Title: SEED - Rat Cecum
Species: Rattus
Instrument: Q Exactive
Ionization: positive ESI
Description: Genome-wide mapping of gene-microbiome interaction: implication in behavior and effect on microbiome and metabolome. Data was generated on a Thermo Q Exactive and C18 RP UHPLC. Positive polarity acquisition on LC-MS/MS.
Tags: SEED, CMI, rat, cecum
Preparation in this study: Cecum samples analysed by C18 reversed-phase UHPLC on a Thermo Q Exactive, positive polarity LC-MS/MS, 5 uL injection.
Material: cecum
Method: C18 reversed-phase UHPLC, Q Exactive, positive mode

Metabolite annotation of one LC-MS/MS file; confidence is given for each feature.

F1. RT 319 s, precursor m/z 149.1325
55.0547 25 C4H7+ (C7H10 lost)
67.0547 43 C5H7+ (C6H10 lost)
69.0703 89 C5H9+ (C6H8 lost)
79.0544 151 C6H7+ (C5H10 lost)
81.0699 221 C6H9+ (C5H8 lost)
91.0542 38 C7H7+ (C4H10 lost)
93.0699 621 C7H9+ (C4H8 lost)
107.0854 414 C8H11+ (C3H6 lost)
121.0281 92
121.1012 308 C9H13+ (C2H4 lost)
149.1326 999 precursor
Ion formula C11H17+; adduct and structure open.

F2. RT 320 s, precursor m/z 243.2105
81.0700 113 C6H9+
95.0855 139 C7H11+
109.1013 93 C8H13+
121.1012 110 C9H13+
133.1013 131 C10H13+
135.1169 113 C10H15+
145.1015 79 C11H13+ (C7H14 lost)
147.1167 228 C11H15+ (C7H12 lost)
149.1324 78 C11H17+ (C7H10 lost)
159.1168 78 C12H15+ (C6H12 lost)
161.1329 166 C12H17+ (C6H10 lost)
173.1326 115 C13H17+ (C5H10 lost)
187.1476 99 C14H19+ (C4H8 lost)
243.2108 999 precursor
Ion formula C18H27+; adduct and structure open.

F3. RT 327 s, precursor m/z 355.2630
95.0856 144 C7H11+
107.0852 120 C8H11+
121.1009 69 C9H13+
133.1015 71 C10H13+
145.1013 619 C11H13+
147.1170 164 C11H15+
149.1324 164 C11H17+
159.1167 134 C12H15+
161.1330 132 C12H17+
199.1484 67 C15H19+
213.1645 67 C16H21+
309.2571 988 C23H33+ (CH2O2 lost)
337.2513 131
355.2629 999 precursor
Ion formula C24H35O2+; adduct and structure open. Class: Steroids and steroid derivatives.

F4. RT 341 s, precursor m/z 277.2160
77.9791 95
81.0700 116 C6H9+
93.0701 130 C7H9+
121.1009 125 C9H13+
123.0441 999 C7H7O2+
135.0436 66 C8H7O2+
135.1165 118 C10H15+
277.2160 462 precursor
Ion formula C18H29O2+; adduct and structure open.

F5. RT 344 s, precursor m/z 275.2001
95.0858 296 C7H11+
105.0698 155 C8H9+
107.0854 197 C8H11+
109.1009 169 C8H13+
119.0855 203 C9H11+
121.1011 227 C9H13+
133.1010 258 C10H13+
135.1167 198 C10H15+
147.1167 308 C11H15+
161.1325 275 C12H17+
215.1800 162 C16H23+ (C2H4O2 lost)
239.1800 162 C18H23+ (2 H2O lost)
257.1907 181 C18H25O+ (H2O lost)
275.2003 999 precursor
Ion formula C18H27O2+; adduct and structure open. Class: Fatty Acyls.
